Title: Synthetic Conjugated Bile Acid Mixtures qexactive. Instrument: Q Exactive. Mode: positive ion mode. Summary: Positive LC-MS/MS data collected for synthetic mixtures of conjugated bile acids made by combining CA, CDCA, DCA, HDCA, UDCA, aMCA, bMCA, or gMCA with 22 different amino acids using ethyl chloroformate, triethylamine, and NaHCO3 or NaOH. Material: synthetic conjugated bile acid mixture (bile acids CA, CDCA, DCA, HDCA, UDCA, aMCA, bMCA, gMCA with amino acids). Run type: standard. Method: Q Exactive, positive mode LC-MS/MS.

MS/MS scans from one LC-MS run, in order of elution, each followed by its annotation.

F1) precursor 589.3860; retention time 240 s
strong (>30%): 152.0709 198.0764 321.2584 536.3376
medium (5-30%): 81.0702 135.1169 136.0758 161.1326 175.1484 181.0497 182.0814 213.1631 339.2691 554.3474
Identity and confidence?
Peaks explained: 554.3474 C33H48NO6+, 536.3376 C33H46NO5+, 339.2691 C24H35O+, 321.2584 C24H33+, 198.0764 C9H12NO4+, 152.0709 C8H10NO2+. Ion C33H53N2O7+, likely [M+NH4]+ of C33H49NO7; structure open. Class: Steroids and steroid derivatives.
Possible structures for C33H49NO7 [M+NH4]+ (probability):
- Ldopa-udca, CC(CCC(=O)NC(Cc1ccc(O)c(O)c1)C(=O)O)C1CCC2C3C(O)CC4CC(O)CCC4(C)C3CCC12C (0.22)
- Ldopa-hdca, CC(CCC(=O)NC(Cc1ccc(O)c(O)c1)C(=O)O)C1CCC2C3CC(O)C4CC(O)CCC4(C)C3CCC12C (in silico) (0.11)
- Ldopa-dca, CC(CCC(=O)NC(Cc1ccc(O)c(O)c1)C(=O)O)C1CCC2C3CCC4CC(O)CCC4(C)C3CC(O)C12C (0.08)
- none of these (0.59)

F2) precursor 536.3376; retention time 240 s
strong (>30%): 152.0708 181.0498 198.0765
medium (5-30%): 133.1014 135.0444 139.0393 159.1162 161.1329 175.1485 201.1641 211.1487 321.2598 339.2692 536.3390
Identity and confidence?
Fragments: 339.2692 C24H35O+, 198.0765 C9H12NO4+, 181.0498 C9H9O4+, 161.1329 C12H17+, 152.0708 C8H10NO2+, 139.0393 C7H7O3+. Ion formula C33H46NO5+; adduct and structure open. Class: Steroids and steroid derivatives.

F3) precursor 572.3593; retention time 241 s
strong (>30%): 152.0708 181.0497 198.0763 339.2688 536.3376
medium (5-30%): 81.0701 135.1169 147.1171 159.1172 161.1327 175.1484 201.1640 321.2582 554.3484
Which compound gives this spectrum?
Fragment formulas: 536.3376 C33H46NO5+, 198.0763 C9H12NO4+. [M+H]+ of C33H49NO7: Ldopa-udca, CC(CCC(=O)NC(Cc1ccc(O)c(O)c1)C(=O)O)C1CCC2C3C(O)CC4CC(O)CCC4(C)C3CCC12C, or an isomer much like it. Class: Steroids and steroid derivatives.

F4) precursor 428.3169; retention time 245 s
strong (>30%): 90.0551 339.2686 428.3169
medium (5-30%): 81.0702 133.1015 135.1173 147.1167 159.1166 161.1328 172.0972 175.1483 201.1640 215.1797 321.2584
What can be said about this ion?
Peaks explained: 339.2686 C24H35O+, 321.2584 C24H33+, 90.0551 C3H8NO2+, 81.0702 C6H9+. Ion formula C27H42NO3+; adduct and structure open. Class: Steroids and steroid derivatives.

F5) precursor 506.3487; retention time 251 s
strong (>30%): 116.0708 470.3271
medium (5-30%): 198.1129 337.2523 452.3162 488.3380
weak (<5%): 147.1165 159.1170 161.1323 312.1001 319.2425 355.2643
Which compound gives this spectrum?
Main product ions: 488.3380 C29H46NO5+, 470.3271 C29H44NO4+, 452.3162 C29H42NO3+, 116.0708 C5H10NO2+. C29H47NO6, seen as [M+H]+. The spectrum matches Pro-gMCA, CC(CCC(=O)N1CCCC1C(=O)O)C1CCC2C3C(O)C(O)C4CC(O)CCC4(C)C3CCC12C (MSI level 2).

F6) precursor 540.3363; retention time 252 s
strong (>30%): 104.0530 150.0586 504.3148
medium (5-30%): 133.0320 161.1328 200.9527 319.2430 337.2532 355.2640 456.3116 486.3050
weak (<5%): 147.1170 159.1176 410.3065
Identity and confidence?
Peaks explained: 504.3148 C29H46NO4S+, 150.0586 C5H12NO2S+, 133.0320 C5H9O2S+, 104.0530 C4H10NS+. Ion C29H50NO6S+, likely [M+H]+ of C29H49NO6S; structure open. Class: Steroids and steroid derivatives.

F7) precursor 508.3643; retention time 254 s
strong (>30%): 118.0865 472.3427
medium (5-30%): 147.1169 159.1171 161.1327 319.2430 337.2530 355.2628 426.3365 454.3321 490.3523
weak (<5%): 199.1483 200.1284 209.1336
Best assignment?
Main product ions: 490.3523 C29H48NO5+, 472.3427 C29H46NO4+, 454.3321 C29H44NO3+, 426.3365 C28H44NO2+, 161.1327 C12H17+, 118.0865 C5H12NO2+. Ion C29H50NO6+, likely [M+H]+ of C29H49NO6; structure open. Class: Steroids and steroid derivatives.

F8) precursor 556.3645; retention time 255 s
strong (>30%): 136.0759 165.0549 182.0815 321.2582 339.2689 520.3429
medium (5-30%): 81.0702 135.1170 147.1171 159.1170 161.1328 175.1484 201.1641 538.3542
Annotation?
Fragment formulas: 520.3429 C33H46NO4+, 339.2689 C24H35O+, 321.2582 C24H33+, 182.0815 C9H12NO3+, 165.0549 C9H9O3+, 136.0759 C8H10NO+. [M+H]+ of C33H49NO6: Tyr-DCA, CC(CCC(=O)NC(Cc1ccc(O)cc1)C(=O)O)C1CCC2C3CCC4CC(O)CCC4(C)C3CC(O)C12C, or an isomer much like it. Class: Steroids and steroid derivatives.
Possible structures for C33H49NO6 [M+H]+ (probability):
- Tyr-DCA, CC(CCC(=O)NC(Cc1ccc(O)cc1)C(=O)O)C1CCC2C3CCC4CC(O)CCC4(C)C3CC(O)C12C (0.25)
- Tyr-CDCA, CC(CCC(=O)NC(Cc1ccc(O)cc1)C(=O)O)C1CCC2C3C(O)CC4CC(O)CCC4(C)C3CCC12C (0.08)
- none of these (0.67)
